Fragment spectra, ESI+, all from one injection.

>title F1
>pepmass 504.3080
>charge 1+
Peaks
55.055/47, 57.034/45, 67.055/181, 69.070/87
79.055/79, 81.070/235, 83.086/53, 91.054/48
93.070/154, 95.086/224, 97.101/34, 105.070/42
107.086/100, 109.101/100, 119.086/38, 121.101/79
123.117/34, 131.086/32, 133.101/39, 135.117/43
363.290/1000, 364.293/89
lysophosphatidylethanolamine; LPE 20:3; C25H46NO7P; [M+H]+. Observed at 5.1 min.
Annotated peaks: 363.290 C23H39O3+ loss of C2H8NO4P | 135.117 C10H15+ | 109.101 C8H13+ | 107.086 C8H11+ | 105.070 C8H9+ | 95.086 C7H11+ | 93.070 C7H9+ | 91.054 C7H7+ | 83.086 C6H11+ | 81.070 C6H9+ | 79.055 C6H7+ | 69.070 C5H9+ | 67.055 C5H7+ | 57.034 C3H5O+ | 55.055 C4H7+

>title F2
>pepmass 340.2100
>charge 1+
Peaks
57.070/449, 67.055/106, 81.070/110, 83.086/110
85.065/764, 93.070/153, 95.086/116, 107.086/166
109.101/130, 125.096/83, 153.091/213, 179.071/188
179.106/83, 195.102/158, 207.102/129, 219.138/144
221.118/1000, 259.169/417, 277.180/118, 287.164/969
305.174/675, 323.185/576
Ion C18H30NO5+, likely [M+NH4]+ of C18H26O5; structure open. Estimated probability 0.98. Observed at 4.9 min.
Annotated peaks: 323.185 C18H27O5+ loss of NH3 | 305.174 C18H25O4+ loss of H2O + NH3 | 287.164 C18H23O3+ loss of 2 H2O + NH3 | 277.180 C17H25O3+ loss of CH5NO2 | 259.169 C17H23O2+ loss of CH7NO3 | 221.118 C13H17O3+ loss of C5H13NO2 | 219.138 C14H19O2+ loss of C4H11NO3 | 207.102 C12H15O3+ loss of C6H15NO2 | 195.102 C11H15O3+ loss of C7H15NO2 | 179.106 C11H15O2+ loss of C7H15NO3 | 179.071 C10H11O3+ loss of C8H19NO2 | 153.091 C9H13O2+ loss of C9H17NO3 | 109.101 C8H13+ | 107.086 C8H11+ | 95.086 C7H11+ | 93.070 C7H9+ | 85.065 C5H9O+ | 83.086 C6H11+ | 81.070 C6H9+ | 67.055 C5H7+ | 57.070 C4H9+

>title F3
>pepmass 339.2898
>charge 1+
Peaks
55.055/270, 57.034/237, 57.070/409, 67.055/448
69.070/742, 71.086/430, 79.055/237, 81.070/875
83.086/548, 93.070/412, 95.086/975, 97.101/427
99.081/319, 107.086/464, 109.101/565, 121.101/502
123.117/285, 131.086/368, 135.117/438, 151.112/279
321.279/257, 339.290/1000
Composition C21H39O3+; not identified further. May be an in-source fragment. Estimated probability 0.99. Observed at 5.1 min.
Annotated peaks: 339.290 C21H39O3+ precursor | 321.279 C21H37O2+ loss of H2O | 151.112 C10H15O+ loss of C11H24O2 | 135.117 C10H15+ | 131.086 C10H11+ | 123.117 C9H15+ | 109.101 C8H13+ | 107.086 C8H11+ | 99.081 C6H11O+ | 97.101 C7H13+ | 95.086 C7H11+ | 93.070 C7H9+ | 83.086 C6H11+ | 81.070 C6H9+ | 79.055 C6H7+ | 71.086 C5H11+ | 69.070 C5H9+ | 67.055 C5H7+ | 57.070 C4H9+ | 57.034 C3H5O+ | 55.055 C4H7+

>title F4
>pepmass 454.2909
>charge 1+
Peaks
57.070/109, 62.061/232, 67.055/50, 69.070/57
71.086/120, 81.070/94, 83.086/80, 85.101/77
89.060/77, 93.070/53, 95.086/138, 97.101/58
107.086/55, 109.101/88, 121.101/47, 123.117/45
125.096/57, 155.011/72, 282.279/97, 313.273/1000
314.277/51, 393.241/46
LPE 16:0, C21H44NO7P, [M+H]+; lysophosphatidylethanolamine by its class-specific fragments. Observed at 5.1 min.
Annotated peaks: 393.241 C19H38O6P+ loss of C2H7NO | 313.273 C19H37O3+ loss of C2H8NO4P | 282.279 C18H36NO+ loss of C3H9O6P | 155.011 C3H8O5P+ | 123.117 C9H15+ | 109.101 C8H13+ | 107.086 C8H11+ | 97.101 C7H13+ | 95.086 C7H11+ | 93.070 C7H9+ | 89.060 C4H9O2+ | 85.101 C6H13+ | 83.086 C6H11+ | 81.070 C6H9+ | 71.086 C5H11+ | 69.070 C5H9+ | 67.055 C5H7+ | 62.061 C2H8NO+ | 57.070 C4H9+

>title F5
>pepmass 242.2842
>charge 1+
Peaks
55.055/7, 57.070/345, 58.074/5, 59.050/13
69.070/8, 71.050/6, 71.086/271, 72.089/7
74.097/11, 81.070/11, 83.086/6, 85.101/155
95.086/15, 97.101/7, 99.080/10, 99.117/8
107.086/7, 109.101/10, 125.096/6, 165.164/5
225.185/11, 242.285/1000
Composition C16H36N+; not identified further. Likely class: Organonitrogen compounds. Estimated probability 1.00. Observed at 5.1 min.
Annotated peaks: 242.285 C16H36N+ precursor | 85.101 C6H13+ loss of C10H23N | 71.086 C5H11+ loss of C11H25N | 57.070 C4H9+ loss of C12H27N

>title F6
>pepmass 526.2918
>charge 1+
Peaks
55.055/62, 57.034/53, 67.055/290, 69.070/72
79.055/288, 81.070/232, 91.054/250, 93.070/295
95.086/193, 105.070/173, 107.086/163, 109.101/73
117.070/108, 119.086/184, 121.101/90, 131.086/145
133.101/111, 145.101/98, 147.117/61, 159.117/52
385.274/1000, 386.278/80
lysophosphatidylethanolamine; LPE 22:6; C27H44NO7P; [M+H]+. Observed at 5.0 min.
Annotated peaks: 385.274 C25H37O3+ loss of C2H8NO4P | 159.117 C12H15+ | 147.117 C11H15+ | 145.101 C11H13+ | 133.101 C10H13+ | 131.086 C10H11+ | 119.086 C9H11+ | 117.070 C9H9+ | 109.101 C8H13+ | 107.086 C8H11+ | 105.070 C8H9+ | 95.086 C7H11+ | 93.070 C7H9+ | 91.054 C7H7+ | 81.070 C6H9+ | 79.055 C6H7+ | 69.070 C5H9+ | 67.055 C5H7+ | 57.034 C3H5O+ | 55.055 C4H7+

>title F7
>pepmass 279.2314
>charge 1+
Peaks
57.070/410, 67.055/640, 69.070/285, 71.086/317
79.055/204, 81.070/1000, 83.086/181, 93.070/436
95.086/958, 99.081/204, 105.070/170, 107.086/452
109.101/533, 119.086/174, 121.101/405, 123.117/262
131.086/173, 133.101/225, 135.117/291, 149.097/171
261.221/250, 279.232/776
Composition C18H31O2+; not identified further. Likely class: Fatty Acyls. Estimated probability 1.00. Observed at 4.9 min.
Annotated peaks: 279.232 C18H31O2+ precursor | 261.221 C18H29O+ loss of H2O | 149.097 C10H13O+ loss of C8H18O | 135.117 C10H15+ loss of C8H16O2 | 133.101 C10H13+ loss of C8H18O2 | 131.086 C10H11+ loss of C8H20O2 | 123.117 C9H15+ loss of C9H16O2 | 119.086 C9H11+ loss of C9H20O2 | 109.101 C8H13+ loss of C10H18O2 | 107.086 C8H11+ loss of C10H20O2 | 105.070 C8H9+ loss of C10H22O2 | 99.081 C6H11O+ loss of C12H20O | 95.086 C7H11+ loss of C11H20O2 | 93.070 C7H9+ loss of C11H22O2 | 83.086 C6H11+ loss of C12H20O2 | 81.070 C6H9+ loss of C12H22O2 | 79.055 C6H7+ | 71.086 C5H11+ | 69.070 C5H9+ | 67.055 C5H7+ | 57.070 C4H9+

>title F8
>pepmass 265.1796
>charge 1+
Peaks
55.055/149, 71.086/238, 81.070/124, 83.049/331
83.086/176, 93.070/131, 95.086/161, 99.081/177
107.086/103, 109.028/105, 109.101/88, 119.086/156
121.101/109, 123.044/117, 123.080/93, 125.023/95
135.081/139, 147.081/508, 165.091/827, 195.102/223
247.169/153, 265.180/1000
Composition C16H25O3+; not identified further. Estimated probability 1.00. Observed at 5.1 min.
Annotated peaks: 265.180 C16H25O3+ precursor | 247.169 C16H23O2+ loss of H2O | 195.102 C11H15O3+ loss of C5H10 | 165.091 C10H13O2+ loss of C6H12O | 147.081 C10H11O+ loss of C6H14O2 | 135.081 C9H11O+ loss of C7H14O2 | 125.023 C6H5O3+ loss of C10H20 | 123.044 C7H7O2+ loss of C9H18O | 119.086 C9H11+ loss of C7H14O3 | 109.101 C8H13+ loss of C8H12O3 | 109.028 C6H5O2+ loss of C10H20O | 107.086 C8H11+ loss of C8H14O3 | 99.081 C6H11O+ loss of C10H14O2 | 95.086 C7H11+ loss of C9H14O3 | 93.070 C7H9+ loss of C9H16O3 | 83.086 C6H11+ loss of C10H14O3 | 83.049 C5H7O+ loss of C11H18O2 | 81.070 C6H9+ loss of C10H16O3 | 71.086 C5H11+ loss of C11H14O3 | 55.055 C4H7+

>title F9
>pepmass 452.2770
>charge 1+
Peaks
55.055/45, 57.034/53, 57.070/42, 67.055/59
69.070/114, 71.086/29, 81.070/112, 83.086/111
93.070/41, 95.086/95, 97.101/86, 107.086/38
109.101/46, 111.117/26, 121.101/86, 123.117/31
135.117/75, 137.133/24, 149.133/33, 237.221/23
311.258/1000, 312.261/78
Level 3: LPE 16:1 | C21H42NO7P | [M+H]+. Double-bond position and branching are not determined. Observed at 4.9 min.
Annotated peaks: 311.258 C19H35O3+ loss of C2H8NO4P | 135.117 C10H15+ | 109.101 C8H13+ | 97.101 C7H13+ | 95.086 C7H11+ | 93.070 C7H9+ | 83.086 C6H11+ | 81.070 C6H9+ | 69.070 C5H9+ | 67.055 C5H7+ | 57.070 C4H9+ | 57.034 C3H5O+ | 55.055 C4H7+

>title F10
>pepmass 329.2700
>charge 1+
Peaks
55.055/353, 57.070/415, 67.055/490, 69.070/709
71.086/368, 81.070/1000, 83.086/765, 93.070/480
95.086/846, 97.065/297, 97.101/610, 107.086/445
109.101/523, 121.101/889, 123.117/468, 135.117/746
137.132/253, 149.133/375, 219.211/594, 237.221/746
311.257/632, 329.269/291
Lipid MG 16:1 (C19H36O4, [M+H]+); chains and positions are not fixed. Estimated probability 0.97. Observed at 4.9 min.
Annotated peaks: 329.269 C19H37O4+ precursor | 311.257 C19H35O3+ loss of H2O | 237.221 C16H29O+ loss of C3H8O3 | 219.211 C16H27+ loss of C3H10O4 | 149.133 C11H17+ loss of C8H20O4 | 137.132 C10H17+ loss of C9H20O4 | 135.117 C10H15+ loss of C9H22O4 | 123.117 C9H15+ | 109.101 C8H13+ | 107.086 C8H11+ | 97.101 C7H13+ | 97.065 C6H9O+ | 95.086 C7H11+ | 93.070 C7H9+ | 83.086 C6H11+ | 81.070 C6H9+ | 71.086 C5H11+ | 69.070 C5H9+ | 67.055 C5H7+ | 57.070 C4H9+ | 55.055 C4H7+

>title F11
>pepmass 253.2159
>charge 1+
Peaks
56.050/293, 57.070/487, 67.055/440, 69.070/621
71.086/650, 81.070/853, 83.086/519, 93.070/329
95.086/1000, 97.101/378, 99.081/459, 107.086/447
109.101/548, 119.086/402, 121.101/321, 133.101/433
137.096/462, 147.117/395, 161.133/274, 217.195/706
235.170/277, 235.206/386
Composition C16H29O2+; not identified further. Estimated probability 1.00. Observed at 5.1 min.
Annotated peaks: 235.206 C16H27O+ loss of H2O | 217.195 C16H25+ loss of 2 H2O | 137.096 C9H13O+ loss of C7H16O | 133.101 C10H13+ loss of C6H16O2 | 119.086 C9H11+ loss of C7H18O2 | 109.101 C8H13+ loss of C8H16O2 | 107.086 C8H11+ loss of C8H18O2 | 99.081 C6H11O+ loss of C10H18O | 97.101 C7H13+ loss of C9H16O2 | 95.086 C7H11+ loss of C9H18O2 | 93.070 C7H9+ loss of C9H20O2 | 83.086 C6H11+ loss of C10H18O2 | 81.070 C6H9+ loss of C10H20O2 | 71.086 C5H11+ loss of C11H18O2 | 69.070 C5H9+ loss of C11H20O2 | 67.055 C5H7+ loss of C11H22O2 | 57.070 C4H9+ loss of C12H20O2

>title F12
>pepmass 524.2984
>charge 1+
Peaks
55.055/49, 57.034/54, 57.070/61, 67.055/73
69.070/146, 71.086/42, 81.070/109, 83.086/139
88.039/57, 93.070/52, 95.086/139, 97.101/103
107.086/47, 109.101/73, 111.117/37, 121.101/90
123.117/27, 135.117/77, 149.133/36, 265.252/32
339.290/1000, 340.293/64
Composition C24H47NO9P+; not identified further. Estimated probability 1.00. Observed at 5.1 min.
Annotated peaks: 339.290 C21H39O3+ loss of C3H8NO6P | 135.117 C10H15+ | 109.101 C8H13+ | 107.086 C8H11+ | 97.101 C7H13+ | 95.086 C7H11+ | 93.070 C7H9+ | 88.039 C3H6NO2+ | 83.086 C6H11+ | 81.070 C6H9+ | 71.086 C5H11+ | 69.070 C5H9+ | 67.055 C5H7+ | 57.070 C4H9+ | 57.034 C3H5O+ | 55.055 C4H7+

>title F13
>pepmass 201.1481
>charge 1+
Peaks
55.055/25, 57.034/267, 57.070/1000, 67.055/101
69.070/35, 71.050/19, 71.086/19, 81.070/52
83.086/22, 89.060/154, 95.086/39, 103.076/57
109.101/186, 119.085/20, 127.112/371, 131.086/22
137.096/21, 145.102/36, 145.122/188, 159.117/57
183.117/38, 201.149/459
Composition C11H21O3+; not identified further. Estimated probability 1.00. Observed at 5.0 min.
Annotated peaks: 201.149 C11H21O3+ precursor | 145.122 C8H17O2+ loss of C3H4O | 127.112 C8H15O+ loss of C3H6O2 | 109.101 C8H13+ loss of C3H8O3 | 103.076 C5H11O2+ loss of C6H10O | 81.070 C6H9+ loss of C5H12O3 | 67.055 C5H7+ loss of C6H14O3 | 57.070 C4H9+ loss of C7H12O3 | 57.034 C3H5O+ loss of C8H16O2

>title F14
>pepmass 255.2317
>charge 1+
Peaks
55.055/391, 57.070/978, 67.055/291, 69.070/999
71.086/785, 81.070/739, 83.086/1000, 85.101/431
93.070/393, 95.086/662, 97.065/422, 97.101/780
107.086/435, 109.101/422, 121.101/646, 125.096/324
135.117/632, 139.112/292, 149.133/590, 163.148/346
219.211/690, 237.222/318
Composition C16H31O2+; not identified further. Estimated probability 1.00. Observed at 5.1 min.
Annotated peaks: 237.222 C16H29O+ loss of H2O | 219.211 C16H27+ loss of 2 H2O | 139.112 C9H15O+ loss of C7H16O | 135.117 C10H15+ loss of C6H16O2 | 109.101 C8H13+ loss of C8H18O2 | 107.086 C8H11+ loss of C8H20O2 | 97.101 C7H13+ loss of C9H18O2 | 97.065 C6H9O+ loss of C10H22O | 95.086 C7H11+ loss of C9H20O2 | 93.070 C7H9+ loss of C9H22O2 | 85.101 C6H13+ loss of C10H18O2 | 83.086 C6H11+ loss of C10H20O2 | 81.070 C6H9+ loss of C10H22O2 | 71.086 C5H11+ loss of C11H20O2 | 69.070 C5H9+ loss of C11H22O2 | 67.055 C5H7+ loss of C11H24O2 | 57.070 C4H9+ loss of C12H22O2 | 55.055 C4H7+

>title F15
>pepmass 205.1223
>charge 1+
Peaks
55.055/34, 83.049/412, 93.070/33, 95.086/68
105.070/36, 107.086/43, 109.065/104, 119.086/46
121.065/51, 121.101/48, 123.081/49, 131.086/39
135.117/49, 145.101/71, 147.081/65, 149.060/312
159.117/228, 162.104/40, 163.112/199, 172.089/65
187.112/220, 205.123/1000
Composition C13H17O2+; not identified further. Estimated probability 0.99. Observed at 5.0 min.
Annotated peaks: 205.123 C13H17O2+ precursor | 187.112 C13H15O+ loss of H2O | 172.089 C12H12O+• | 163.112 C11H15O+ loss of C2H2O | 159.117 C12H15+ loss of CH2O2 | 149.060 C9H9O2+ loss of C4H8 | 147.081 C10H11O+ loss of C3H6O | 145.101 C11H13+ loss of C2H4O2 | 135.117 C10H15+ loss of C3H2O2 | 131.086 C10H11+ loss of C3H6O2 | 121.065 C8H9O+ loss of C5H8O | 119.086 C9H11+ loss of C4H6O2 | 109.065 C7H9O+ loss of C6H8O | 107.086 C8H11+ loss of C5H6O2 | 105.070 C8H9+ loss of C5H8O2 | 95.086 C7H11+ loss of C6H6O2 | 93.070 C7H9+ loss of C6H8O2 | 83.049 C5H7O+ loss of C8H10O | 55.055 C4H7+ loss of C9H10O2

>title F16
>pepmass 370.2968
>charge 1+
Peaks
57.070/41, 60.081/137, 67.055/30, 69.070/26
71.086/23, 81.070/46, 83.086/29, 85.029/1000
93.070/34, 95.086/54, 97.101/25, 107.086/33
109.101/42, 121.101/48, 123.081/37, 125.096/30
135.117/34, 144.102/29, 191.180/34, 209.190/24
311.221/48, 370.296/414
acylcarnitine; CAR 14:1; C21H39NO4; [M+H]+. Observed at 4.9 min.
Annotated peaks: 370.296 C21H40NO4+ precursor | 311.221 C18H31O4+ loss of C3H9N | 109.101 C8H13+ | 95.086 C7H11+ | 85.029 C4H5O2+ | 81.070 C6H9+ | 60.081 C3H10N+ | 57.070 C4H9+

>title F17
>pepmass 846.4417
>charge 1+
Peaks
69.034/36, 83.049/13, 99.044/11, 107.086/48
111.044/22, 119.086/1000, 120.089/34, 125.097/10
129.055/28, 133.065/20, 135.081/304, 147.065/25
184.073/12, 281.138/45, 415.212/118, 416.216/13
No annotation. Observed at 4.9 min.

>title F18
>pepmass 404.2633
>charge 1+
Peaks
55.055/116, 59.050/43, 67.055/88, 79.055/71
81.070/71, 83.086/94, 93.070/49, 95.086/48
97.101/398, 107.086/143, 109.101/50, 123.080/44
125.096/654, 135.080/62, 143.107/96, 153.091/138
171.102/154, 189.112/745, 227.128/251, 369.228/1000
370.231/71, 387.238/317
Ion C20H38NO7+, likely [M+NH4]+ of C20H34O7; structure open. Estimated probability 0.96. Observed at 4.9 min.
Annotated peaks: 387.238 C20H35O7+ loss of NH3 | 369.228 C20H33O6+ loss of H2O + NH3 | 227.128 C12H19O4+ loss of C8H19NO3 | 189.112 C9H17O4+ | 171.102 C9H15O3+ | 153.091 C9H13O2+ | 143.107 C8H15O2+ | 135.080 C9H11O+ | 109.101 C8H13+ | 107.086 C8H11+ | 97.101 C7H13+ | 95.086 C7H11+ | 93.070 C7H9+ | 83.086 C6H11+ | 81.070 C6H9+ | 79.055 C6H7+ | 67.055 C5H7+ | 59.050 C3H7O+ | 55.055 C4H7+

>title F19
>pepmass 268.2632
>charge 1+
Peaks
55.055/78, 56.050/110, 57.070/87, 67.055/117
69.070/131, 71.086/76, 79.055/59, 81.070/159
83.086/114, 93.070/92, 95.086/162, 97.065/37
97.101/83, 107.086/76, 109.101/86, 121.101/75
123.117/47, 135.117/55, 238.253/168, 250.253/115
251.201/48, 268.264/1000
Composition C17H34NO+; not identified further. Estimated probability 1.00. Observed at 4.9 min.
Annotated peaks: 268.264 C17H34NO+ precursor | 250.253 C17H32N+ loss of H2O | 238.253 C16H32N+ loss of CH2O | 135.117 C10H15+ loss of C7H19NO | 123.117 C9H15+ loss of C8H19NO | 109.101 C8H13+ loss of C9H21NO | 107.086 C8H11+ loss of C9H23NO | 97.101 C7H13+ loss of C10H21NO | 97.065 C6H9O+ loss of C11H25N | 95.086 C7H11+ loss of C10H23NO | 93.070 C7H9+ loss of C10H25NO | 83.086 C6H11+ loss of C11H23NO | 81.070 C6H9+ loss of C11H25NO | 79.055 C6H7+ loss of C11H27NO | 71.086 C5H11+ loss of C12H23NO | 69.070 C5H9+ loss of C12H25NO | 67.055 C5H7+ | 57.070 C4H9+ | 56.050 C3H6N+ | 55.055 C4H7+

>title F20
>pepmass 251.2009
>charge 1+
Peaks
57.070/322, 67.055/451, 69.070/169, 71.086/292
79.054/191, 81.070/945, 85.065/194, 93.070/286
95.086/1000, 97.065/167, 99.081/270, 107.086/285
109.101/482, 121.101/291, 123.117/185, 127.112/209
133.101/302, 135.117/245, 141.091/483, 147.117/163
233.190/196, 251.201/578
Composition C16H27O2+; not identified further. Estimated probability 1.00. Observed at 5.1 min.
Annotated peaks: 251.201 C16H27O2+ precursor | 233.190 C16H25O+ loss of H2O | 147.117 C11H15+ loss of C5H12O2 | 141.091 C8H13O2+ loss of C8H14 | 135.117 C10H15+ loss of C6H12O2 | 133.101 C10H13+ loss of C6H14O2 | 127.112 C8H15O+ loss of C8H12O | 123.117 C9H15+ loss of C7H12O2 | 109.101 C8H13+ loss of C8H14O2 | 107.086 C8H11+ loss of C8H16O2 | 99.081 C6H11O+ loss of C10H16O | 97.065 C6H9O+ loss of C10H18O | 95.086 C7H11+ loss of C9H16O2 | 93.070 C7H9+ loss of C9H18O2 | 85.065 C5H9O+ loss of C11H18O | 81.070 C6H9+ loss of C10H18O2 | 79.054 C6H7+ loss of C10H20O2 | 71.086 C5H11+ loss of C11H16O2 | 69.070 C5H9+ loss of C11H18O2 | 67.055 C5H7+ loss of C11H20O2 | 57.070 C4H9+ loss of C12H18O2

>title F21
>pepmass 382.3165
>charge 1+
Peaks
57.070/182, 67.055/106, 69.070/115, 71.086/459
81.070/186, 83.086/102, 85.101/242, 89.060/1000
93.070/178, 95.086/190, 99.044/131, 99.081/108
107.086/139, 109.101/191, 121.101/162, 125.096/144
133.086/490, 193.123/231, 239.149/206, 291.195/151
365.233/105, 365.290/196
Ion C19H44NO6+, likely [M+NH4]+ of C19H40O6; structure open. Estimated probability 0.96. Observed at 5.0 min.
Annotated peaks: 365.290 C19H41O6+ loss of NH3 | 239.149 C10H23O6+ loss of C9H21N | 193.123 C12H17O2+ loss of C7H27NO4 | 133.086 C6H13O3+ | 109.101 C8H13+ | 107.086 C8H11+ | 99.081 C6H11O+ | 99.044 C5H7O2+ | 95.086 C7H11+ | 93.070 C7H9+ | 89.060 C4H9O2+ | 85.101 C6H13+ | 83.086 C6H11+ | 81.070 C6H9+ | 71.086 C5H11+ | 69.070 C5H9+ | 67.055 C5H7+ | 57.070 C4H9+

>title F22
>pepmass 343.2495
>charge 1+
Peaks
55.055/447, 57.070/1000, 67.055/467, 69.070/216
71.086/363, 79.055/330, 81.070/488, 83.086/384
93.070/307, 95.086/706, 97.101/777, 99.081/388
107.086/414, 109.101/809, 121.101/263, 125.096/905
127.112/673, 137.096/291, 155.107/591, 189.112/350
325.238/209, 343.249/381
Composition C19H35O5+; not identified further. Estimated probability 1.00. Observed at 4.9 min.
Annotated peaks: 343.249 C19H35O5+ precursor | 325.238 C19H33O4+ loss of H2O | 189.112 C9H17O4+ loss of C10H18O | 155.107 C9H15O2+ loss of C10H20O3 | 137.096 C9H13O+ | 127.112 C8H15O+ | 109.101 C8H13+ | 107.086 C8H11+ | 99.081 C6H11O+ | 97.101 C7H13+ | 95.086 C7H11+ | 93.070 C7H9+ | 83.086 C6H11+ | 81.070 C6H9+ | 79.055 C6H7+ | 71.086 C5H11+ | 69.070 C5H9+ | 67.055 C5H7+ | 57.070 C4H9+ | 55.055 C4H7+

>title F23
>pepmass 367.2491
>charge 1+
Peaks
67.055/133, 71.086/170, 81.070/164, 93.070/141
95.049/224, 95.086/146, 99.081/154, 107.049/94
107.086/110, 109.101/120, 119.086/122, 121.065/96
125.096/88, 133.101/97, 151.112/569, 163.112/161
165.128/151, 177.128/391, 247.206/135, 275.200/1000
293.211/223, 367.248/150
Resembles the [M+H-H2O]+ spectrum of FA 18:2;O3 (m/z 311.2217); the precursor differs by +C3H4O. Ion formula C21H35O5+. The formula is firmer than the structure. Observed at 4.9 min.
Annotated peaks: 367.248 C21H35O5+ precursor | 293.211 C18H29O3+ loss of C3H6O2 | 275.200 C18H27O2+ loss of C3H8O3 | 177.128 C12H17O+ loss of C9H18O4 | 165.128 C11H17O+ | 163.112 C11H15O+ | 151.112 C10H15O+ | 133.101 C10H13+ | 119.086 C9H11+ | 109.101 C8H13+ | 107.086 C8H11+ | 95.086 C7H11+ | 95.049 C6H7O+ | 93.070 C7H9+ | 81.070 C6H9+ | 67.055 C5H7+

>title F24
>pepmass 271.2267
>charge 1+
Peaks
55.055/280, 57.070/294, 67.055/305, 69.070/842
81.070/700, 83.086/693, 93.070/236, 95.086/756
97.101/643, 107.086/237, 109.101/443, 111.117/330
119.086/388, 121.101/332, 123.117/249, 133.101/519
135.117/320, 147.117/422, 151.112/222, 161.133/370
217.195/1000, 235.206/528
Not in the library, but it fragments like 16-hydroxypalmitic acid (O=C(O)CCCCCCCCCCCCCCCO) offset by -2.0157 = -H2. That gives C16H30O3 ([M+H]+). Most simply two fewer hydrogens (one more ring or double bond), position undetermined. The scaffold is a hypothesis. Observed at 5.0 min.
Annotated peaks: 235.206 C16H27O+ loss of 2 H2O | 217.195 C16H25+ loss of 3 H2O | 147.117 C11H15+ loss of C5H16O3 | 135.117 C10H15+ loss of C6H16O3 | 133.101 C10H13+ loss of C6H18O3 | 123.117 C9H15+ loss of C7H16O3 | 119.086 C9H11+ loss of C7H20O3 | 111.117 C8H15+ loss of C8H16O3 | 109.101 C8H13+ loss of C8H18O3 | 107.086 C8H11+ loss of C8H20O3 | 97.101 C7H13+ loss of C9H18O3 | 95.086 C7H11+ loss of C9H20O3 | 93.070 C7H9+ loss of C9H22O3 | 83.086 C6H11+ loss of C10H20O3 | 81.070 C6H9+ loss of C10H22O3 | 69.070 C5H9+ | 67.055 C5H7+ | 57.070 C4H9+ | 55.055 C4H7+

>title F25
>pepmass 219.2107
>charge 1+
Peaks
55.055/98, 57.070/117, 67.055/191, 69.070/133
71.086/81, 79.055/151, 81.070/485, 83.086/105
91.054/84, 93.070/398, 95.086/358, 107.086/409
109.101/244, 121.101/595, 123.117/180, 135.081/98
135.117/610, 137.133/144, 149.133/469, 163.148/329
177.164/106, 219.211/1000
Composition C16H27+; not identified further. Estimated probability 1.00. Observed at 5.1 min.
Annotated peaks: 219.211 C16H27+ precursor | 177.164 C13H21+ loss of C3H6 | 163.148 C12H19+ loss of C4H8 | 149.133 C11H17+ loss of C5H10 | 137.133 C10H17+ loss of C6H10 | 135.117 C10H15+ loss of C6H12 | 123.117 C9H15+ loss of C7H12 | 109.101 C8H13+ loss of C8H14 | 107.086 C8H11+ loss of C8H16 | 95.086 C7H11+ loss of C9H16 | 93.070 C7H9+ loss of C9H18 | 91.054 C7H7+ loss of C9H20 | 83.086 C6H11+ loss of C10H16 | 81.070 C6H9+ loss of C10H18 | 79.055 C6H7+ loss of C10H20 | 71.086 C5H11+ loss of C11H16 | 69.070 C5H9+ loss of C11H18 | 67.055 C5H7+ loss of C11H20 | 57.070 C4H9+ loss of C12H18 | 55.055 C4H7+ loss of C12H20

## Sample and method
Source: Homo sapiens
Instrument: Q Exactive
Extract: ethanol-water (9:1)
Material: vagina
Method: C18 positive ESI, Q Exactive
Clinical group: healthy
Project: Amerindians UrbanizationGradient
